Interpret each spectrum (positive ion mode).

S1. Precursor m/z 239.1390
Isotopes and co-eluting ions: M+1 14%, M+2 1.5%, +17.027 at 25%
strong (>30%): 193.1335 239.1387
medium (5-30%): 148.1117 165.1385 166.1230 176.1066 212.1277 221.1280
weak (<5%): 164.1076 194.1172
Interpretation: Ion formula C12H19N2O3+; adduct and structure open. Class: Carboxylic acids and derivatives. RT = 26.1 min Collision energy 35.
Ranked candidates for C12H18N2O3 [M+H]+: O=C(O)C1C2CNCC(C2)C2CCCC(=O)N21 (4%) | 2-amino-6-(2-formyl-5-methylpyrrol-1-yl)hexanoic acid, Cc1ccc(C=O)n1CCCCC(N)C(=O)O (in silico) (4%) | O=C(O)C1CC2(CN1)CC1(CCCC1)NC2=O (3%) | other (89%)
Assigned peaks: 148.1117 C10H14N+ (C2H5NO3 lost) | 164.1076 C10H14NO+ (C2H5NO2 lost) | 165.1385 C10H17N2+ (C2H2O3 lost) | 166.1230 C10H16NO+ (C2H3NO2 lost) | 176.1066 C11H14NO+ (CH5NO2 lost) | 193.1335 C11H17N2O+ (CH2O2 lost) | 194.1172 C11H16NO2+ (CH3NO lost) | 212.1277 C11H18NO3+ (HCN lost) | 221.1280 C12H17N2O2+ (H2O lost) | 239.1387 precursor

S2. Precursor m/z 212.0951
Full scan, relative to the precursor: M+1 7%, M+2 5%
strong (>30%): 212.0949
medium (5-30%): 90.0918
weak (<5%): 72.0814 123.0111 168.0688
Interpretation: Ion formula C7H18NO4S+; adduct and structure open. Class: Organic sulfonic acids and derivatives. RT = 26.0 min Collision energy 35.
Ranked candidates for C7H17NO4S [M+H]+: C[N+](C)(CCO)CCCS(=O)(=O)[O-] (30%) | other (70%)
Assigned peaks: 72.0814 C4H10N+ | 90.0918 C4H12NO+ | 123.0111 C3H7O3S+ (C4H11NO lost) | 168.0688 C5H14NO3S+ (C2H4O lost) | 212.0949 precursor

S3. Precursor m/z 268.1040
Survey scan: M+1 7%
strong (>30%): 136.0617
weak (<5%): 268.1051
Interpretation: Ion formula probably C10H14N5O4+. RT = 25.9 min Collision energy 35.
Ranked candidates for C10H13N5O4 [M+H]+: 2-(hydroxymethyl)-5-(2-imino-1H-purin-9-yl)oxolane-3,4-diol, N=c1nc2c(c[nH]1)ncn2C1OC(CO)C(O)C1O (10%) | Adenosine, Nc1ncnc2c1ncn2C1OC(CO)C(O)C1O (6%) | 2-(6-aminopurin-9-yl)-5-methoxyoxolane-3,4-diol, COC1OC(n2cnc3c(N)ncnc32)C(O)C1O (4%) | other (80%)
Assigned peaks: 136.0617 C5H6N5+ | 268.1051 precursor

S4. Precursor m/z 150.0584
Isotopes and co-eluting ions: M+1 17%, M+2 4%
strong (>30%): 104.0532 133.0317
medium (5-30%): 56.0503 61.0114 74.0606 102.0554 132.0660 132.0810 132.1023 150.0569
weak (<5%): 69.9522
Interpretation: Methionine, C5H11NO2S, [M+H]+, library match (level 2). SMILES CSCCC(N)C(=O)O. Belongs to Carboxylic acids and derivatives. RT = 26.0 min Collision energy 35.
Assigned peaks: 56.0503 C3H6N+ (C2H6O2S lost) | 61.0114 C2H5S+ (C3H7NO2 lost) | 74.0606 C3H8NO+ (C2H4OS lost) | 102.0554 C4H8NO2+ (CH4S lost) | 104.0532 C4H10NS+ (CH2O2 lost) | 133.0317 C5H9O2S+ (NH3 lost) | 150.0569 precursor

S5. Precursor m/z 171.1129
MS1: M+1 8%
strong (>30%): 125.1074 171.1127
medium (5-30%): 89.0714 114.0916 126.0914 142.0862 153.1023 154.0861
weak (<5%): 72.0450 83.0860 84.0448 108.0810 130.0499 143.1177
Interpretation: Ion formula C8H15N2O2+; adduct and structure open. RT = 26.0 min Collision energy 35.
Assigned peaks: 72.0450 C3H6NO+ (C5H9NO lost) | 83.0860 C6H11+ (C2H4N2O2 lost) | 84.0448 C4H6NO+ (C4H9NO lost) | 89.0714 C3H9N2O+ (C5H6O lost) | 108.0810 C7H10N+ (CH5NO2 lost) | 114.0916 C6H12NO+ (C2H3NO lost) | 125.1074 C7H13N2+ (CH2O2 lost) | 126.0914 C7H12NO+ (CH3NO lost) | 142.0862 C7H12NO2+ (CH3N lost) | 143.1177 C7H15N2O+ (CO lost) | 153.1023 C8H13N2O+ (H2O lost) | 154.0861 C8H12NO2+ (NH3 lost) | 171.1127 precursor

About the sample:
Source: Saccharomyces cerevisiae
Instrument: Thermo Q Exactive Orbitrap
Genotype: histone H3 H113N mutant
Material: yeast cells
Extract: 80% methanol
Medium: yeast Synthetic Complete Medium
Dataset: A pathogenic role for histone H3 copper reductase activity in a yeast model of Friedreich’s Ataxia
Repository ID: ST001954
